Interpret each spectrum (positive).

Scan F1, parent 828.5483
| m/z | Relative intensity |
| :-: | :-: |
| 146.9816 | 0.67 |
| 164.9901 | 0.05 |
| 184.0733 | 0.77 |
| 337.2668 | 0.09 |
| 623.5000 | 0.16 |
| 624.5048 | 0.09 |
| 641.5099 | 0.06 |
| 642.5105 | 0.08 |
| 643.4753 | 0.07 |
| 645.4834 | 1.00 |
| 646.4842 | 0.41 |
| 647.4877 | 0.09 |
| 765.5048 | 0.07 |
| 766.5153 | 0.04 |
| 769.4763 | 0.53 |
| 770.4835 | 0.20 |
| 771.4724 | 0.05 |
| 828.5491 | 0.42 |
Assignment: Composition C46H80NNaO8P+; not identified further. Eluted at 9.0 min.
Assigned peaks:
- 828.5491 C46H80NNaO8P+ (precursor)
- 769.4763 C43H71NaO8P+ loss of C3H9N
- 643.4753 C43H63O4+ loss of C3H17NNaO4P
- 624.5048 C35H72NNaO4P+
- 146.9816 C2H5NaO4P+

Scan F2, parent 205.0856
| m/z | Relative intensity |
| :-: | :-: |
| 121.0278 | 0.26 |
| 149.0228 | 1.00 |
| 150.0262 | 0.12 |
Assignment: Composition C12H13O3+; not identified further. Eluted at 6.4 min.
Assigned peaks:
- 149.0228 C8H5O3+ loss of C4H8
- 121.0278 C7H5O2+ loss of C5H8O
Possible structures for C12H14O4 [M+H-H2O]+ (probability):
- Monobutyl phthalate, CCCCOC(=O)c1ccccc1C(=O)O, p=32%
- other, p=68%

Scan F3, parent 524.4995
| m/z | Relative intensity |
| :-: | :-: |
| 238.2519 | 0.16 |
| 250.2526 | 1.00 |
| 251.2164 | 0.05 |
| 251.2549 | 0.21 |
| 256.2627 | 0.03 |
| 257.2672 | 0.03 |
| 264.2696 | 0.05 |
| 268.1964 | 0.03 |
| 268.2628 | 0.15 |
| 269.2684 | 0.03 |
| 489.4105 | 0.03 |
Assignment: Likely formula C33H65NO3 ([M+H]+, ion C33H66NO3+). Class: Sphingolipids. Eluted at 9.2 min.
Assigned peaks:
- 268.2628 C17H34NO+
- 264.2696 C18H34N+
- 250.2526 C17H32N+
- 238.2519 C16H32N+

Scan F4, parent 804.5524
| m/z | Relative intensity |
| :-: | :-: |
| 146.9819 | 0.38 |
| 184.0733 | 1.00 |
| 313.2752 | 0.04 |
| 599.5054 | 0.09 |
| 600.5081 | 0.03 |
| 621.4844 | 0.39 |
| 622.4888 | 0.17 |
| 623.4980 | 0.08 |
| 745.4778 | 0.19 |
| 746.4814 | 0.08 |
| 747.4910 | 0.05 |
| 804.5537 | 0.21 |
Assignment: Composition C44H80NNaO8P+; not identified further. Eluted at 10.2 min.
Assigned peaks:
- 804.5537 C44H80NNaO8P+ (precursor)
- 747.4910 C41H73NaO8P+ loss of C3H7N
- 745.4778 C41H71NaO8P+ loss of C3H9N
- 146.9819 C2H5NaO4P+

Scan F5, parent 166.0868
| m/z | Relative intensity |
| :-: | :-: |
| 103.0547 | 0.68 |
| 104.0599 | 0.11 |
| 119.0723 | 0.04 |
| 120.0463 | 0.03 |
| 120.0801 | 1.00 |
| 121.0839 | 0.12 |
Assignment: Phenylalanine, NC(Cc1ccccc1)C(=O)O; C9H11NO2, [M+H]+. No standard was run. Eluted at 0.5 min.
Assigned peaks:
- 120.0801 C8H10N+ phenylalanine immonium
- 103.0547 C8H7+ loss of CH5NO2
Possible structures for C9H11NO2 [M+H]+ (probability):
- Phenylalanine, NC(Cc1ccccc1)C(=O)O, p=92%
- other, p=8%

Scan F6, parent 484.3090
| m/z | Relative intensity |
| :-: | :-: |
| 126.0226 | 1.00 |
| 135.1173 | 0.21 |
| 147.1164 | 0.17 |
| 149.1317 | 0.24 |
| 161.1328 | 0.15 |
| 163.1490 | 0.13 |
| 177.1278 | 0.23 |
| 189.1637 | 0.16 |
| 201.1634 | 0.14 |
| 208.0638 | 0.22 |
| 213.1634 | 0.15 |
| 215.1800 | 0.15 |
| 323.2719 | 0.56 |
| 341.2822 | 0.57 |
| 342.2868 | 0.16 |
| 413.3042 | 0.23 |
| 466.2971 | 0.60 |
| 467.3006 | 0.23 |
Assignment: [M+H]+, C26H45NO5S, CC(CCC(=O)NCCS(=O)(=O)O)C1CCC2C3CCC4CC(O)CCC4(C)C3CCC12C, Taurolithocholic acid [level 2] Ambiguous: CC(CCC(=O)NCCS(=O)(=O)O)C1CCC2C3CCC4CCCCC4(C)C3CC(O)C12C fits too. Eluted at 5.3 min.
Assigned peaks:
- 466.2971 C26H44NO4S+ loss of H2O
- 341.2822 C24H37O+ loss of C2H9NO4S
- 323.2719 C24H35+ loss of C2H11NO5S
- 215.1800 C16H23+
- 213.1634 C16H21+
- 208.0638 C7H14NO4S+
- 201.1634 C15H21+
- 189.1637 C14H21+
- 177.1278 C12H17O+
- 163.1490 C12H19+
- 161.1328 C12H17+
- 149.1317 C11H17+
- 147.1164 C11H15+
- 135.1173 C10H15+
- 126.0226 C2H8NO3S+

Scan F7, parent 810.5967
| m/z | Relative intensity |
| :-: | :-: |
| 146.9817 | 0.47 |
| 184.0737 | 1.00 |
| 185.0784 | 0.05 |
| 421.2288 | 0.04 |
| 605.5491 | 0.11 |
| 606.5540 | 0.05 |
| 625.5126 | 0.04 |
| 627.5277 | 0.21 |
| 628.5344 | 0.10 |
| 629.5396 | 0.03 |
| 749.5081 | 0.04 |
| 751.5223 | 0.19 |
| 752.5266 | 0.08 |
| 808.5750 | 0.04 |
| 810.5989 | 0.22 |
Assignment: Composition C44H86NNaO8P+; not identified further. Eluted at 8.2 min.
Assigned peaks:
- 810.5989 C44H86NNaO8P+ (precursor)
- 751.5223 C41H77NaO8P+ loss of C3H9N
- 146.9817 C2H5NaO4P+

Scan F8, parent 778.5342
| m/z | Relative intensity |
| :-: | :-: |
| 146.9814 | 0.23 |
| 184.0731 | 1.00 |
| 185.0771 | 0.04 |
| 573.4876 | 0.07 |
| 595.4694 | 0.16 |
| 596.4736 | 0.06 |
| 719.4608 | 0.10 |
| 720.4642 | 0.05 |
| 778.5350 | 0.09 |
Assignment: [M+H]+ of PC 36:6, C44H76NO8P. Eluted at 9.1 min.
Assigned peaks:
- 778.5350 C44H77NO8P+ (precursor)
- 719.4608 C41H68O8P+ loss of C3H9N
- 573.4876 C37H65O4+

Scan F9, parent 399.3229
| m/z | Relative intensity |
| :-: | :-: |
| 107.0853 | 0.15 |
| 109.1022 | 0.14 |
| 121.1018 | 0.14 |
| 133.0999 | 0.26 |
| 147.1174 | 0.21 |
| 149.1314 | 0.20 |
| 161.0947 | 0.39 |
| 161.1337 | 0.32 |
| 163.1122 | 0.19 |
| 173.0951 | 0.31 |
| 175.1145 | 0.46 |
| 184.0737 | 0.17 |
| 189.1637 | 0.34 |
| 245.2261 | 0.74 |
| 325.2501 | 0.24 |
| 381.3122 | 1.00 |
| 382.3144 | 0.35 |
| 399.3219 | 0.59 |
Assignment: Composition C27H43O2+; not identified further. Eluted at 7.2 min.
Assigned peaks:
- 399.3219 C27H43O2+ (precursor)
- 381.3122 C27H41O+ loss of H2O
- 325.2501 C23H33O+ loss of C4H10O
- 245.2261 C18H29+ loss of C9H14O2
- 189.1637 C14H21+
- 173.0951 C12H13O+
- 163.1122 C11H15O+
- 161.0947 C11H13O+
- 149.1314 C11H17+
- 147.1174 C11H15+
- 133.0999 C10H13+
- 121.1018 C9H13+
- 109.1022 C8H13+
- 107.0853 C8H11+
Possible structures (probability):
- CC(CCCC(C)(C)O)C1CCC2C3CC=C4CC(=O)C=CC4(C)C3CCC12C as [M+H]+, p=29%
- CC(C)C(O)CCC(C)C1CCC2C3C=CC4=CC(=O)CCC4(C)C3CCC12C as [M+H]+, p=11%
- 9,10-seco-5,7,10(19),22-cholestatetraene-1,3-diol, C=C1C(=CC=C2CCCC3(C)C2CCC3C(C)C=CCC(C)C)CC(O)CC1O as [M+H]+, p=6%
- C=C(C)CCCC(C)C1CCC2C3C(O)CC4=CC(=O)CCC4(C)C3CCC12C as [M+H]+, p=3%
- 7alpha,24-dihydroxycholest-4-en-3-one, CC(C)C(O)CCC(C)C1CCC2C3C(O)CC4=CC(=O)CCC4(C)C3CCC12C as [M+H-H2O]+, p=3%
- other, p=48%

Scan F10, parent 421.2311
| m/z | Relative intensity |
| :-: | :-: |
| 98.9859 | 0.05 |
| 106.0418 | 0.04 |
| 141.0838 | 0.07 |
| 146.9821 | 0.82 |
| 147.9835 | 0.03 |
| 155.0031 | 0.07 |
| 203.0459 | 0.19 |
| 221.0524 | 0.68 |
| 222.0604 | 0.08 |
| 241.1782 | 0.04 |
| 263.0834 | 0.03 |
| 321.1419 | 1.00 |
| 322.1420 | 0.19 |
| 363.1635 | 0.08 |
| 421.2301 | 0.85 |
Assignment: Likely formula C18H39O7P ([M+Na]+, ion C18H39NaO7P+). Class: Organic phosphoric acids and derivatives. Eluted at 8.5 min.
Assigned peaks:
- 421.2301 C18H39NaO7P+ (precursor)
- 321.1419 C12H27NaO6P+ loss of C6H12O
- 146.9821 C2H5NaO4P+
Possible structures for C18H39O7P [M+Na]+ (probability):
- Tri(butoxyethyl)phosphate, CCCCOCCOP(=O)(OCCOCCCC)OCCOCCCC, p=17%
- other, p=83%

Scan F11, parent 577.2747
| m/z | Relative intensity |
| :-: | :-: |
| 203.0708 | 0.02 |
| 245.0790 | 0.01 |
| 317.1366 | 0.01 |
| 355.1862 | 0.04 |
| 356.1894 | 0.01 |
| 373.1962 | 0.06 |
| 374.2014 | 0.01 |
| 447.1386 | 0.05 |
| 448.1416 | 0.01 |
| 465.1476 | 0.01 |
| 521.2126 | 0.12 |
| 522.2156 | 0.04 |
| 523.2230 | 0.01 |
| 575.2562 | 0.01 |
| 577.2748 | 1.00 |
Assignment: Likely formula C32H42O8 ([M+Na]+, ion C32H42NaO8+). Eluted at 7.7 min.
Assigned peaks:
- 577.2748 C32H42NaO8+ (precursor)
- 521.2126 C28H34NaO8+ loss of C4H8
- 465.1476 C24H26NaO8+ loss of C8H16
- 447.1386 C24H24NaO7+ loss of C8H18O
- 355.1862 C20H28NaO4+
- 203.0708 C12H11O3+

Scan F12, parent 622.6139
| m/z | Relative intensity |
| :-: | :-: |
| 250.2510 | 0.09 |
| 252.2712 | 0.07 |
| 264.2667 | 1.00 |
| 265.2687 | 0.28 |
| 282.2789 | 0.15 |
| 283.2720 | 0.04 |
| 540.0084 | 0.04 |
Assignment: [M+H]+ of Cer 18:1;O2/22:0, C40H79NO3 (rule-based lipid annotation). Eluted at 11.5 min.
Assigned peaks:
- 282.2789 C18H36NO+
- 264.2667 C18H34N+
- 250.2510 C17H32N+

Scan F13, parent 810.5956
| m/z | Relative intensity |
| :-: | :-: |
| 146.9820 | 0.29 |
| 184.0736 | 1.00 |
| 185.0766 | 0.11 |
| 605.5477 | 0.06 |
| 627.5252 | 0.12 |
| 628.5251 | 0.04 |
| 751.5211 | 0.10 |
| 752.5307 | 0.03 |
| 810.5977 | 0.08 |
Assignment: Likely formula C46H84NO8P ([M+H]+, ion C46H85NO8P+). Eluted at 9.4 min.
Assigned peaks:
- 810.5977 C46H85NO8P+ (precursor)
- 751.5211 C43H76O8P+ loss of C3H9N
- 605.5477 C39H73O4+

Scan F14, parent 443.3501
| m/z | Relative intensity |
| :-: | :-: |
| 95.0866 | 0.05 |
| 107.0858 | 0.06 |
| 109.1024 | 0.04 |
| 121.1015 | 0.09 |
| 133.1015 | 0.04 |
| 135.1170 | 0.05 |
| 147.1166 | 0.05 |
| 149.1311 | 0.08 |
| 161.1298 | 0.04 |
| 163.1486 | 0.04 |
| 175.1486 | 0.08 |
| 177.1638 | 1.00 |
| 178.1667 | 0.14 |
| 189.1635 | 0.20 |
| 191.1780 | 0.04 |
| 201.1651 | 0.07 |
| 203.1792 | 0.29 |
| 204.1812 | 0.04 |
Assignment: Likely formula C29H46O3 ([M+H]+, ion C29H47O3+). Eluted at 5.6 min.
Assigned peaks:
- 203.1792 C15H23+
- 201.1651 C15H21+
- 191.1780 C14H23+
- 189.1635 C14H21+
- 177.1638 C13H21+
- 175.1486 C13H19+
- 149.1311 C11H17+
- 147.1166 C11H15+
- 135.1170 C10H15+
- 133.1015 C10H13+
- 121.1015 C9H13+
- 107.0858 C8H11+
- 95.0866 C7H11+

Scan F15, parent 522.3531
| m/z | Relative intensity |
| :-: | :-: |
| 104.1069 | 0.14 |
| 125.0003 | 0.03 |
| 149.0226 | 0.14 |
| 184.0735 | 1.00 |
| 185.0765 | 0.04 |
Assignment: Fragments are those of a lysophosphatidylcholine. Mass fits LPC 18:1, C26H52NO7P, as [M+H]+. Double-bond position and branching are not determined. Eluted at 7.4 min.
Assigned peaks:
- 149.0226 C8H5O3+
- 104.1069 C5H14NO+

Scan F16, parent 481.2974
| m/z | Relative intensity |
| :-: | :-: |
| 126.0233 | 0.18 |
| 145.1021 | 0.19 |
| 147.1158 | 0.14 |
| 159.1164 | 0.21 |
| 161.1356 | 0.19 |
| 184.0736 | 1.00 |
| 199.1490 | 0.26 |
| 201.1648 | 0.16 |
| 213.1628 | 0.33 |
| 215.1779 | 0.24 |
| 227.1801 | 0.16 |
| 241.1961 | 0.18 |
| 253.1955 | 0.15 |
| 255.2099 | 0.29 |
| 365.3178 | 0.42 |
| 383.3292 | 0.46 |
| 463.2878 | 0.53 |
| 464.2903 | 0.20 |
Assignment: Level 4: C27H45O5S+. Eluted at 5.4 min.
Assigned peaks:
- 463.2878 C27H43O4S+ loss of H2O
- 383.3292 C27H43O+ loss of H2O4S
- 255.2099 C19H27+
- 253.1955 C19H25+
- 227.1801 C17H23+
- 215.1779 C16H23+
- 213.1628 C16H21+
- 201.1648 C15H21+
- 199.1490 C15H19+
- 161.1356 C9H21S+
- 159.1164 C12H15+
- 147.1158 C11H15+
- 145.1021 C11H13+

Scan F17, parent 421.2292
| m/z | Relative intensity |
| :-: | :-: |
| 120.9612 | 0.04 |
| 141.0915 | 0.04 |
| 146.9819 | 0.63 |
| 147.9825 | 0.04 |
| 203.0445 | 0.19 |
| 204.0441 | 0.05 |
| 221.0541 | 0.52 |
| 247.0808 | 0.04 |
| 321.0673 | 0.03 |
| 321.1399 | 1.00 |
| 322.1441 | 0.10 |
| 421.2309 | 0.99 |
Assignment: C18H39O7P, seen as [M+Na]+. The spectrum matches Tri(butoxyethyl)phosphate, CCCCOCCOP(=O)(OCCOCCCC)OCCOCCCC (MSI level 2). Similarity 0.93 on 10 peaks. Eluted at 9.0 min.
Assigned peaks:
- 421.2309 C18H39NaO7P+ (precursor)
- 221.0541 C6H15NaO5P+
- 203.0445 C6H13NaO4P+
- 146.9819 C2H5NaO4P+
- 141.0915 C8H13O2+

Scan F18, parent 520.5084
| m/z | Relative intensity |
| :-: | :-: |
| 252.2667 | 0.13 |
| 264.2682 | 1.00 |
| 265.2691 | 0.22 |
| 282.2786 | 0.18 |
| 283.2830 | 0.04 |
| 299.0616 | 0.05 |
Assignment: ceramide; Cer 18:1;O2/16:0; C34H67NO3; [M+H-H2O]+. Eluted at 9.4 min.
Assigned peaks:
- 282.2786 C18H36NO+
- 264.2682 C18H34N+
- 252.2667 C17H34N+

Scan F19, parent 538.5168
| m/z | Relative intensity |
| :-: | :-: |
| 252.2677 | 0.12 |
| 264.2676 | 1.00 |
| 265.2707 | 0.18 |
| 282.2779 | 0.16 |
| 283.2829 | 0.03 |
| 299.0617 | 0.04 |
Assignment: Level 3: Cer 18:1;O2/16:0 | C34H67NO3 | [M+H]+. Eluted at 9.4 min.
Assigned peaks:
- 282.2779 C18H36NO+
- 264.2676 C18H34N+
- 252.2677 C17H34N+

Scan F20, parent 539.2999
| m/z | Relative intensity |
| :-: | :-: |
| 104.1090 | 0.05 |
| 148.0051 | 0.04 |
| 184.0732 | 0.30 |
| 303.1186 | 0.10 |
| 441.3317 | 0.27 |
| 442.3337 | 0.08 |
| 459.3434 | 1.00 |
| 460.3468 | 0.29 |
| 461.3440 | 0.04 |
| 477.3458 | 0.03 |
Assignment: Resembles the [M+Na]+ spectrum of a known compound (CC(CCCC(C)(O)COS(=O)(=O)O)C1CCC2C3C(O)CC4CC(O)CCC4(C)C3CC(O)C12C, m/z 555.2962); the precursor differs by -O. (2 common, 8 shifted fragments) That gives C27H48O7S ([M+Na]+). The formula is firmer than the structure. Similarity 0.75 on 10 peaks. Eluted at 5.4 min.
Assigned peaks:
- 459.3434 C27H48NaO4+ loss of SO3
- 441.3317 C27H46NaO3+ loss of H2O4S

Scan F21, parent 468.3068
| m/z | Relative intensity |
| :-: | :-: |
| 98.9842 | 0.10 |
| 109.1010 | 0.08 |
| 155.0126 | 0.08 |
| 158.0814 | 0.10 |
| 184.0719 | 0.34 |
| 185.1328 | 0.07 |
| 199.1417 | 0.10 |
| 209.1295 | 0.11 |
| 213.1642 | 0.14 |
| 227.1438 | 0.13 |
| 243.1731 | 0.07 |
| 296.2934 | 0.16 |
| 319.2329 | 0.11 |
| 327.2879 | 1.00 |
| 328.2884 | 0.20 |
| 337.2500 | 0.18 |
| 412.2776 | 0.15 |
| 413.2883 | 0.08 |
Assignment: Composition C22H47NO7P+; not identified further. Class: Glycerophospholipids. Eluted at 6.1 min.
Assigned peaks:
- 337.2500 C17H38O4P+ loss of C5H9NO3
- 327.2879 C20H39O3+ loss of C2H8NO4P
- 296.2934 C19H38NO+ loss of C3H9O6P
- 243.1731 C17H23O+
- 227.1438 C16H19O+
- 213.1642 C16H21+
- 209.1295 C9H22O3P+
- 185.1328 C14H17+
- 158.0814 C7H12NO3+
- 109.1010 C8H13+
- 98.9842 H4O4P+

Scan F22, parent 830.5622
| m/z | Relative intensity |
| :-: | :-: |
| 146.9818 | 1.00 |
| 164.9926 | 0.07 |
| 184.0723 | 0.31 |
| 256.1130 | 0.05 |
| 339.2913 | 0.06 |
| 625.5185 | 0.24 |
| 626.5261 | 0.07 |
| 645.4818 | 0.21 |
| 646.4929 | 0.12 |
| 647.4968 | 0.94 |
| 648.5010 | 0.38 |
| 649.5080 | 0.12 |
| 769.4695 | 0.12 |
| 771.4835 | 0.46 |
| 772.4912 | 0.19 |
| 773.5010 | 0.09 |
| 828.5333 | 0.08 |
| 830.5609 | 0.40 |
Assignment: [M+Na]+ of PC 38:5, C46H82NO8P. Eluted at 10.4 min.
Assigned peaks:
- 830.5609 C46H82NNaO8P+ (precursor)
- 772.4912 C42H72NNaO8P+ loss of C4H10
- 164.9926 C2H7NaO5P+
- 146.9818 C2H5NaO4P+

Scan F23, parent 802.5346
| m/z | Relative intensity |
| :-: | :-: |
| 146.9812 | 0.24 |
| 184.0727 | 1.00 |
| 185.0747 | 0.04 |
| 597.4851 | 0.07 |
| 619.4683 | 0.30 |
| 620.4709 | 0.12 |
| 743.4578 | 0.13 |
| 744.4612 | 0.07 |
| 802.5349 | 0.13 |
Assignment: Composition C44H78NNaO8P+; not identified further. Eluted at 9.0 min.
Assigned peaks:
- 802.5349 C44H78NNaO8P+ (precursor)
- 743.4578 C41H69NaO8P+ loss of C3H9N
- 146.9812 C2H5NaO4P+

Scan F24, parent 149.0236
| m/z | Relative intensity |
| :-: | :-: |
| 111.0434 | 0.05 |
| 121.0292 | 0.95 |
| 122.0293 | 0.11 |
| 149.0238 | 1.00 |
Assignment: Composition C8H5O3+; not identified further. Eluted at 4.9 min.
Assigned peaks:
- 149.0238 C8H5O3+ (precursor)
- 121.0292 C7H5O2+ loss of CO

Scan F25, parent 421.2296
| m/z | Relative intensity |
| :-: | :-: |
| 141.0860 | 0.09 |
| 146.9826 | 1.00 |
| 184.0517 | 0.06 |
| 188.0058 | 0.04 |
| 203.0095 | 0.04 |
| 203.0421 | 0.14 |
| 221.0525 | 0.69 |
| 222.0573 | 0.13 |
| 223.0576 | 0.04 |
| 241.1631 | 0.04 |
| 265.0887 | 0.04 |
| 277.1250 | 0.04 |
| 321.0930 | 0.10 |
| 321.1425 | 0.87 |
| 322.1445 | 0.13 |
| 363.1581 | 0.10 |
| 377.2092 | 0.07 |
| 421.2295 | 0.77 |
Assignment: Likely formula C18H39O7P ([M+Na]+, ion C18H39NaO7P+). Eluted at 9.5 min.
Assigned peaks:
- 421.2295 C18H39NaO7P+ (precursor)
- 321.1425 C12H27NaO6P+ loss of C6H12O
Possible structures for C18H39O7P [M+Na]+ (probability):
- Tri(butoxyethyl)phosphate, CCCCOCCOP(=O)(OCCOCCCC)OCCOCCCC, p=17%
- other, p=83%

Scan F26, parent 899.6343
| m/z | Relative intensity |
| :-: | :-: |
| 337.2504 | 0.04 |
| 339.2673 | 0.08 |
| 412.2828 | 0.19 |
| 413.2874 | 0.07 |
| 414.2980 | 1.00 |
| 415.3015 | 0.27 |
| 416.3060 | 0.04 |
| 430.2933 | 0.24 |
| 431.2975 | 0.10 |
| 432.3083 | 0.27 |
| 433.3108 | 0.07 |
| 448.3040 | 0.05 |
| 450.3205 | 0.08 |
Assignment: Composition C52H87N2O10+; not identified further. Eluted at 5.1 min.
Assigned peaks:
- 450.3205 C26H44NO5+
- 448.3040 C26H42NO5+
- 432.3083 C26H42NO4+
- 430.2933 C26H40NO4+
- 414.2980 C26H40NO3+
- 412.2828 C26H38NO3+
- 339.2673 C24H35O+

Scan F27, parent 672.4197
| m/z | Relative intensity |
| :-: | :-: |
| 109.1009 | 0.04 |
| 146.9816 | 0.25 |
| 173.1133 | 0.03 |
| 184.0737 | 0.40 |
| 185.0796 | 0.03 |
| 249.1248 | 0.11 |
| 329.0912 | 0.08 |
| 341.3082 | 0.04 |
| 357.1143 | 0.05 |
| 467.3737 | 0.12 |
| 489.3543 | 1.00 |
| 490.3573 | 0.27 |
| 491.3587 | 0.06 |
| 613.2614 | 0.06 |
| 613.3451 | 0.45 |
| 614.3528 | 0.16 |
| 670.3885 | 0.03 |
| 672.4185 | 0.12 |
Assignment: [M+Na]+ of PC 25:1;O, C33H64NO9P. Eluted at 6.8 min.
Assigned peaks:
- 672.4185 C33H64NNaO9P+ (precursor)
- 613.3451 C30H55NaO9P+ loss of C3H9N
- 146.9816 C2H5NaO4P+
- 109.1009 C8H13+

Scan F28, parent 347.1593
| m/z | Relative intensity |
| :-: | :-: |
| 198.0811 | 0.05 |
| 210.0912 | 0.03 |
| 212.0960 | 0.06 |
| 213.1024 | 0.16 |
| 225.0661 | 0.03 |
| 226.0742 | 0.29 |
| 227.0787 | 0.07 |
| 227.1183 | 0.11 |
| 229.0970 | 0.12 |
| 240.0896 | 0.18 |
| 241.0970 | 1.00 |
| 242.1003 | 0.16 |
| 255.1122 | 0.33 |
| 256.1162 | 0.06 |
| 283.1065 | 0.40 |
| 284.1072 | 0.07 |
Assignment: Likely formula C18H22N2O5 ([M+H]+, ion C18H23N2O5+). Eluted at 4.2 min.
Assigned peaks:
- 283.1065 C16H15N2O3+ loss of C2H8O2
- 255.1122 C15H15N2O2+ loss of C3H8O3
- 241.0970 C14H13N2O2+ loss of C4H10O3
- 229.0970 C13H13N2O2+ loss of C5H10O3
- 227.1183 C14H15N2O+ loss of C4H8O4
- 213.1024 C13H13N2O+ loss of C5H10O4

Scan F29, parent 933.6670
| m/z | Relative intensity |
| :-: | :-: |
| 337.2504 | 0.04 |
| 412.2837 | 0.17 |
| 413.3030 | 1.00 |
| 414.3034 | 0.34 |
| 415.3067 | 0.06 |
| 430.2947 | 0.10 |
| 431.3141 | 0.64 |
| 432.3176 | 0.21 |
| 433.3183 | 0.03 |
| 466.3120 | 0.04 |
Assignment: Composition C54H93O12+; not identified further. Class: Steroids and steroid derivatives. Eluted at 5.2 min.
Assigned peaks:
- 431.3141 C27H43O4+
- 413.3030 C27H41O3+
Possible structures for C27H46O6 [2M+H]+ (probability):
- CC(CCC(O)C(C)C(=O)O)C1CCC2C3C(O)CC4CC(O)CCC4(C)C3CC(O)C12C, p=30%
- CC(CCCC(C)(O)C(=O)O)C1CCC2C3C(O)CC4CC(O)CCC4(C)C3CC(O)C12C, p=8%
- CC(CCCC(CO)C(=O)O)C1CCC2C3C(O)CC4CC(O)CCC4(C)C3CC(O)C12C, p=6%
- CC(CCCC(C)C1C(O)CC2C3C(O)CC4CC(O)CCC4(C)C3CC(O)C21C)C(=O)O, p=4%
- other, p=52%

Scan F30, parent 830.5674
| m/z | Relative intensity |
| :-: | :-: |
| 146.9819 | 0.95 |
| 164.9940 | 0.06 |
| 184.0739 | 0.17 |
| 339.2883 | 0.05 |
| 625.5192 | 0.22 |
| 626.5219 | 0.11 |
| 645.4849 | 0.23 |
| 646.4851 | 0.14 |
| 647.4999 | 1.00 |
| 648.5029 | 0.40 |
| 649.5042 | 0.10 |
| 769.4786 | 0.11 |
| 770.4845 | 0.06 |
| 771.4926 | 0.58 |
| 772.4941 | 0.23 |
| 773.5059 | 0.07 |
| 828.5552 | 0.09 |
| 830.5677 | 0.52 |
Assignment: [M+Na]+ of PC 38:5, C46H82NO8P. Eluted at 9.9 min.
Assigned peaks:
- 830.5677 C46H82NNaO8P+ (precursor)
- 773.5059 C43H75NaO8P+ loss of C3H7N
- 771.4926 C43H73NaO8P+ loss of C3H9N
- 146.9819 C2H5NaO4P+

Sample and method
Source given for the study: animalia
Instrument: maXis
Preparation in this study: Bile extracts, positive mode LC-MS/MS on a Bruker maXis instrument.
Material: bile
Method: positive mode LC-MS/MS, maXis
Data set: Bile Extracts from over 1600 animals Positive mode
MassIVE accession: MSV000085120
